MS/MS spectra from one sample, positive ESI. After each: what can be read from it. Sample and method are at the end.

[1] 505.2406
abundant [above 20% of base peak]:
239.089 [C10H16NaO5+], 289.141 [C15H22NaO4+]
less abundant [5-20%]:
505.236 [C25H38NaO9+ (precursor)]
low abundance [below 5%]:
91.055, 139.037, 153.018, 163.039, 240.092, 461.213
Call: Likely formula C25H38O9 ([M+Na]+, ion C25H38NaO9+). (p = 0.98). CE 27.5.

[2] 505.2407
abundant [above 20% of base peak]:
239.089 [C10H16NaO5+], 289.141 [C15H22NaO4+]
less abundant [5-20%]:
505.242 [C25H38NaO9+ (precursor)]
low abundance [below 5%]:
91.055, 105.070, 119.085, 131.085, 145.101, 163.039, 271.131, 290.145
Call: Likely formula C25H38O9 ([M+Na]+, ion C25H38NaO9+). (p = 0.99). CE 27.5.

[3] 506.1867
abundant [above 20% of base peak]:
85.029 [C4H5O2+], 147.044 [C9H7O2+], 165.055 [C9H9O3+]
less abundant [5-20%]:
61.029 [C2H5O2+], 97.029 [C5H5O2+], 119.049 [C8H7O+], 127.039 [C6H7O3+], 145.049 [C6H9O4+], 163.060 [C6H11O5+]
low abundance [below 5%]:
69.034 [C4H5O+], 73.029, 81.034, 91.039 [C3H7O3+], 91.055 [C7H7+], 109.029, 148.047, 163.039, 291.084, 309.096
Call: Likely formula C21H28O13 ([M+NH4]+, ion C21H32NO13+). (p = 0.98). CE 27.5.
Structure candidates for C21H28O13 [M+NH4]+, most likely first: O=C(C=Cc1ccc(OC2OC(CO)C(O)C(O)C2O)cc1)OC1OC(CO)C(O)C(O)C1O (in silico): 0.20 | none of these: 0.80

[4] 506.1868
abundant [above 20% of base peak]:
147.044 [C9H7O2+]
less abundant [5-20%]:
91.055 [C7H7+], 119.049 [C8H7O+], 165.055 [C9H9O3+], 309.096
low abundance [below 5%]:
81.034, 148.047, 163.039, 291.086
Call: Likely formula C21H28O13 ([M+NH4]+, ion C21H32NO13+). (p = 0.97). CE 27.5.
Structure candidates for C21H28O13 [M+NH4]+, most likely first: O=C(C=Cc1ccc(OC2OC(CO)C(O)C(O)C2O)cc1)OC1OC(CO)C(O)C(O)C1O (in silico): 0.20 | none of these: 0.80

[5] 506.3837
abundant [above 20% of base peak]:
79.055 [C6H7+], 81.071 [C6H9+], 91.055 [C7H7+], 93.070 [C7H9+], 95.086 [C7H11+], 105.070 [C8H9+], 107.086 [C8H11+], 109.101 [C8H13+], 119.086 [C9H11+], 121.102 [C9H13+], 125.096 [C8H13O+], 131.085, 133.101 [C10H13+], 145.101 [C11H13+], 147.117 [C11H15+], 159.117 [C12H15+], 161.133 [C12H17+], 173.132 [C13H17+], 175.148 [C13H19+], 177.163 [C13H21+], 187.148 [C14H19+], 189.164 [C14H21+], 201.164 [C15H21+], 213.164 [C16H21+], 215.179, 407.331 [C29H43O+], 435.325 [C30H43O2+], 453.336 [C30H45O3+]
Call: Composition C30H52NO5+; not identified further. (p = 1.00). CE 27.5.

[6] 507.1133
abundant [above 20% of base peak]:
303.050 [C15H11O7+]
less abundant [5-20%]:
69.034 [C4H5O+], 81.034 [C5H5O+], 85.029 [C4H5O2+], 109.029 [C6H5O2+], 127.039 [C6H7O3+], 187.060 [C8H11O5+]
low abundance [below 5%]:
53.039 [C4H5+], 97.029 [C5H5O2+], 99.044 [C5H7O2+], 137.023 [C7H5O3+], 153.018 [C7H5O4+], 165.018 [C8H5O4+], 201.054 [C12H9O3+], 229.050 [C13H9O4+], 257.044 [C14H9O5+], 304.053
Call: C23H22O13, seen as [M+H]+. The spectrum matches Quercetin-3-O-glucosyl-6''-acetate, c1(O)cc(O)cc2oc(-c3ccc(O)c(O)c3)c(OC3OC(COC(C)=O)C(O)C(O)C3O)c(=O)c12 (MSI level 2). No standard was run, so an isomer is possible. CE 27.5.

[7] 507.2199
abundant [above 20% of base peak]:
463.230 [C23H36NaO8+], 507.220 [C24H36NaO10+ (precursor)]
less abundant [5-20%]:
289.053 [C9H14NaO9+], 421.219 [C21H34NaO7+]
low abundance [below 5%]:
105.070 [C8H9+], 107.086, 119.086, 133.102, 145.101, 159.117, 161.133, 185.043, 203.053, 245.063 [C8H14NaO7+], 259.167 [C15H24NaO2+], 271.042, 287.038, 403.208, 445.220, 464.233, 489.210 [C24H34NaO9+]
Call: Likely formula C24H36O10 ([M+Na]+, ion C24H36NaO10+). Likely class: Prenol lipids. (p = 0.93). CE 27.5.

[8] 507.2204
abundant [above 20% of base peak]:
289.053 [C9H14NaO9+], 463.231 [C23H36NaO8+], 507.221 [C24H36NaO10+ (precursor)]
less abundant [5-20%]:
421.220 [C21H34NaO7+]
low abundance [below 5%]:
67.055 [C5H7+], 69.034 [C4H5O+], 70.048, 79.055 [C6H7+], 81.034 [C5H5O+], 81.071 [C6H9+], 85.029 [C4H5O2+], 91.055 [C7H7+], 93.071 [C7H9+], 95.086 [C7H11+], 105.070 [C8H9+], 107.086 [C8H11+], 109.029 [C6H5O2+], 109.102 [C8H13+], 119.086 [C9H11+], 127.039 [C6H7O3+], 131.086 [C10H11+], 145.101 [C11H13+], 177.056 [C10H9O3+], 227.052 [C8H12NaO6+], 245.064 [C8H14NaO7+], 271.045 [C11H11O8+], 289.084, 489.209 [C24H34NaO9+]
Call: Likely formula C24H36O10 ([M+Na]+, ion C24H36NaO10+). (p = 0.98). CE 27.5.

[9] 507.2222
abundant [above 20% of base peak]:
85.029 [C4H5O2+], 103.039 [C4H7O3+], 127.039 [C6H7O3+], 137.060 [C8H9O2+], 163.076 [C10H11O2+]
less abundant [5-20%]:
99.045 [C5H7O2+], 103.055 [C8H7+], 105.070 [C8H9+], 122.037, 131.049 [C9H7O+], 133.065 [C9H9O+], 135.080 [C9H11O+], 145.050 [C6H9O4+], 151.075 [C9H11O2+], 163.060 [C6H11O5+], 295.132, 327.159 [C20H23O4+], 507.220 [C26H35O10+ (precursor)]
low abundance [below 5%]:
69.102, 81.034, 91.055, 94.042, 109.029, 121.065, 133.055, 145.064, 187.075, 203.106
Call: Likely formula C26H34O10 ([M+H]+, ion C26H35O10+). (p = 0.96). CE 27.5.

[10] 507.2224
abundant [above 20% of base peak]:
85.029 [C4H5O2+], 103.039 [C4H7O3+], 127.039 [C6H7O3+], 137.060 [C8H9O2+], 163.076 [C10H11O2+]
less abundant [5-20%]:
81.034 [C5H5O+], 91.055 [C7H7+], 99.044 [C5H7O2+], 103.054 [C8H7+], 105.070 [C8H9+], 122.036, 131.049 [C9H7O+], 133.065 [C9H9O+], 135.080 [C9H11O+], 145.049 [C6H9O4+], 147.044 [C9H7O2+], 163.039 [C9H7O3+], 163.060 [C6H11O5+], 181.050 [C9H9O4+], 295.133 [C19H19O3+], 327.159 [C20H23O4+]
low abundance [below 5%]:
94.042, 119.049, 121.065, 145.028, 149.060, 151.075 [C9H11O2+], 171.081
Call: Composition C26H35O10+; not identified further. (p = 1.00). CE 27.5.

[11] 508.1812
abundant [above 20% of base peak]:
106.065 [C7H8N+], 117.034 [C8H5O+], 124.076 [C7H10NO+], 134.060 [C8H8NO+], 145.028 [C9H5O2+], 152.070 [C8H10NO2+], 170.081 [C8H12NO3+], 177.054 [C10H9O3+], 490.170 [C24H28NO10+], 508.181 [C24H30NO11+ (precursor)]
less abundant [5-20%]:
79.055 [C6H7+], 89.039 [C7H5+], 92.050 [C6H6N+], 96.081 [C6H10N+], 108.081 [C7H10N+], 123.068, 149.060 [C9H9O2+], 332.134 [C14H22NO8+]
low abundance [below 5%]:
65.039, 81.034 [C5H5O+], 95.050, 136.076, 282.113, 310.107, 321.096, 339.109
Call: Composition C24H30NO11+; not identified further. (p = 1.00). CE 27.5.

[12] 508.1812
abundant [above 20% of base peak]:
191.034 [C10H7O4+]
less abundant [5-20%]:
81.034 [C5H5O+], 85.029 [C4H5O2+], 97.029 [C5H5O2+], 127.039 [C6H7O3+], 163.039 [C9H7O3+], 335.076 [C16H15O8+], 353.086 [C16H17O9+]
low abundance [below 5%]:
65.039, 69.034 [C4H5O+], 79.055, 91.055 [C7H7+], 93.034, 107.049, 109.029, 111.044, 117.034, 121.065, 135.044, 139.039, 145.049, 192.037, 209.045, 268.036, 283.059, 301.071, 329.065, 347.076
Call: Likely formula C24H26O11 ([M+NH4]+, ion C24H30NO11+). (p = 0.94). CE 27.5.

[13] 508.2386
abundant [above 20% of base peak]:
69.034 [C4H5O+], 81.034 [C5H5O+], 81.071 [C6H9+], 85.029 [C4H5O2+], 87.008 [C3H3O3+], 95.086 [C7H11+], 97.029 [C5H5O2+], 99.045 [C5H7O2+], 105.019 [C3H5O4+], 107.086 [C8H11+], 109.029 [C6H5O2+], 109.101 [C8H13+], 119.085 [C9H11+], 121.101 [C9H13+], 123.081 [C8H11O+], 127.039 [C6H7O3+], 137.060 [C8H9O2+], 137.096 [C9H13O+], 147.117 [C11H15+], 149.096 [C10H13O+], 151.039 [C8H7O3+], 152.070 [C8H10NO2+], 161.133 [C12H17+], 165.128 [C11H17O+], 179.143 [C12H19O+], 189.127 [C13H17O+], 207.138 [C13H19O2+], 225.148 [C13H21O3+]
Call: Composition C22H38NO12+; not identified further. (p = 1.00). CE 27.5.

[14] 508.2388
abundant [above 20% of base peak]:
55.055 [C4H7+], 67.055 [C5H7+], 81.071 [C6H9+], 85.029 [C4H5O2+], 95.086 [C7H11+], 99.044 [C5H7O2+], 105.070 [C8H9+], 107.086 [C8H11+], 109.065 [C7H9O+], 109.102 [C8H13+], 119.086 [C9H11+], 121.101 [C9H13+], 123.080 [C8H11O+], 127.039 [C6H7O3+], 137.096 [C9H13O+], 147.117 [C11H15+], 149.096 [C10H13O+], 151.112 [C10H15O+], 161.132 [C12H17+], 163.112 [C11H15O+], 165.127 [C11H17O+], 179.143 [C12H19O+], 189.127 [C13H17O+], 207.138 [C13H19O2+], 225.148 [C13H21O3+]
less abundant [5-20%]:
69.034 [C4H5O+], 93.070 [C7H9+], 123.117 [C9H15+]
Call: Likely formula C22H34O12 ([M+NH4]+, ion C22H38NO12+). (p = 0.97). CE 27.5.

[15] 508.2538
abundant [above 20% of base peak]:
151.075 [C9H11O2+], 163.075 [C10H11O2+], 167.070 [C9H11O3+], 177.091 [C11H13O2+], 339.159, 371.185 [C22H27O5+]
less abundant [5-20%]:
107.049 [C7H7O+], 131.049 [C9H7O+], 137.059 [C8H9O2+], 150.068, 165.091 [C10H13O2+], 189.091 [C12H13O2+], 201.090, 217.122 [C14H17O2+], 233.117 [C14H17O3+], 307.133
low abundance [below 5%]:
81.070, 91.055 [C7H7+], 103.055 [C8H7+], 105.070, 123.044 [C7H7O2+], 136.052, 145.064, 146.073, 188.083, 202.098, 203.107 [C13H15O2+], 389.194
Call: Likely formula C26H34O9 ([M+NH4]+, ion C26H38NO9+). (p = 1.00). CE 27.5.
Structure candidates for C26H34O9 [M+NH4]+, most likely first: Justin C, COc1ccc(CC(COC(C)=O)C(COC(C)=O)Cc2cc(OC)c(O)c(OC)c2)cc1OC: 0.49 | none of these: 0.51

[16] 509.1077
abundant [above 20% of base peak]:
135.044 [C8H7O2+], 163.039 [C9H7O3+], 191.033 [C10H7O4+], 237.091 [C16H13O2+], 265.086 [C17H13O3+], 268.036 [C15H8O5+•], 283.060 [C16H11O5+], 301.070 [C16H13O6+], 329.065, 347.076 [C17H15O8+], 509.108 [C26H21O11+ (precursor)]
less abundant [5-20%]:
89.039 [C7H5+], 111.044 [C6H7O2+], 117.034 [C8H5O+], 139.039 [C7H7O3+], 145.028 [C9H5O2+], 187.039 [C11H7O3+], 192.037, 205.065 [C15H9O+], 222.067, 233.060 [C16H9O2+], 257.044 [C14H9O5+], 272.068 [C15H12O5+•], 273.075 [C15H13O5+], 283.096 [C17H15O4+], 286.047 [C15H10O6+•], 296.031, 311.054
Call: Composition C26H21O11+; not identified further. (p = 0.91). CE 27.5.

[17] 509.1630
abundant [above 20% of base peak]:
329.065, 465.173 [C21H30NaO10+], 509.165 [C22H30NaO12+ (precursor)]
less abundant [5-20%]:
163.039 [C9H7O3+], 261.110 [C13H18NaO4+], 268.037 [C15H8O5+•], 301.070, 423.163 [C19H28NaO9+]
low abundance [below 5%]:
83.050, 89.039, 99.045, 117.034 [C8H5O+], 121.065 [C8H9O+], 123.081 [C8H11O+], 135.044 [C8H7O2+], 137.060, 145.028 [C9H5O2+], 212.048, 240.042, 255.065 [C15H11O4+], 283.059, 289.107 [C16H17O5+], 296.033, 311.056, 330.069, 345.116 [C13H22NaO9+], 347.076, 466.177
Call: Likely formula C22H30O12 ([M+Na]+, ion C22H30NaO12+). (p = 0.97). CE 27.5.

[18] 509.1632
abundant [above 20% of base peak]:
465.173 [C21H30NaO10+], 509.164 [C22H30NaO12+ (precursor)]
less abundant [5-20%]:
121.029 [C7H5O2+], 329.065, 423.162 [C19H28NaO9+]
low abundance [below 5%]:
81.034, 85.029, 85.065, 95.050, 135.044, 139.039 [C7H7O3+], 141.053, 147.044 [C9H7O2+], 163.039 [C9H7O3+], 177.055, 185.042, 240.042, 245.063, 255.066, 261.110 [C13H18NaO4+], 268.038, 289.106, 296.031, 303.106, 311.055, 345.117 [C13H22NaO9+], 389.105 [C14H22NaO11+], 466.177
Call: Likely formula C22H30O12 ([M+Na]+, ion C22H30NaO12+). (p = 0.98). CE 27.5.

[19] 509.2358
abundant [above 20% of base peak]:
289.053 [C9H14NaO9+], 465.246 [C23H38NaO8+], 509.236 [C24H38NaO10+ (precursor)]
less abundant [5-20%]:
423.235 [C21H36NaO7+]
low abundance [below 5%]:
67.055 [C5H7+], 79.055 [C6H7+], 81.071 [C6H9+], 91.055, 93.070 [C7H9+], 95.086 [C7H11+], 105.070 [C8H9+], 107.086 [C8H11+], 109.101, 119.086 [C9H11+], 121.101, 147.117 [C11H15+], 163.149, 185.042, 203.053, 227.053 [C8H12NaO6+], 245.062, 261.183, 330.072, 424.241, 447.236 [C23H36NaO7+], 466.252, 491.225
Call: Likely formula C24H38O10 ([M+Na]+, ion C24H38NaO10+). (p = 0.93). CE 27.5.

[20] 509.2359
abundant [above 20% of base peak]:
287.037 [C9H12NaO9+], 289.053 [C9H14NaO9+], 491.225 [C24H36NaO9+], 509.237 [C24H38NaO10+ (precursor)]
less abundant [5-20%]:
243.047 [C8H12NaO7+], 245.063 [C8H14NaO7+], 465.249, 492.227
low abundance [below 5%]:
163.039, 203.054, 261.184, 271.043, 329.065, 447.235 [C23H36NaO7+]
Call: Likely formula C24H38O10 ([M+Na]+, ion C24H38NaO10+). (p = 0.94). CE 27.5.

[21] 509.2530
abundant [above 20% of base peak]:
107.049 [C7H7O+], 243.101 [C15H15O3+], 423.180 [C25H27O6+]
less abundant [5-20%]:
79.055 [C6H7+], 121.065 [C8H9O+], 135.044 [C8H7O2+], 137.060 [C8H9O2+], 149.059 [C9H9O2+], 167.070 [C9H11O3+], 215.106 [C14H15O2+], 256.109
low abundance [below 5%]:
91.055, 95.049, 99.081 [C6H11O+], 125.060, 131.049 [C9H7O+], 163.075, 199.075, 200.083, 215.072, 227.070 [C14H11O3+], 228.079, 241.085, 245.117, 345.112, 424.182, 491.242, 509.252 [C30H37O7+ (precursor)]
Call: Best ion formula, uncertain: C30H37O7+. (p = 0.80). CE 27.5.

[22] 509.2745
abundant [above 20% of base peak]:
83.050 [C5H7O+], 105.070 [C8H9+], 131.086 [C10H11+], 143.086 [C11H11+], 145.101 [C11H13+], 157.101 [C12H13+], 161.096 [C11H13O+], 173.096 [C12H13O+], 185.132 [C14H17+], 203.143 [C14H19O+], 213.127 [C15H17O+], 231.138 [C15H19O2+]
less abundant [5-20%]:
55.055 [C4H7+], 81.071 [C6H9+], 91.055 [C7H7+], 95.050 [C6H7O+], 107.086 [C8H11+], 117.070 [C9H9+], 119.086 [C9H11+], 128.062 [C10H8+•], 129.070 [C10H9+], 133.101 [C10H13+], 142.078, 149.096 [C10H13O+], 155.085 [C12H11+], 159.117 [C12H15+], 171.117 [C13H15+], 195.117 [C15H15+]
Call: Likely formula C27H40O9 ([M+H]+, ion C27H41O9+). (p = 0.96). CE 27.5.
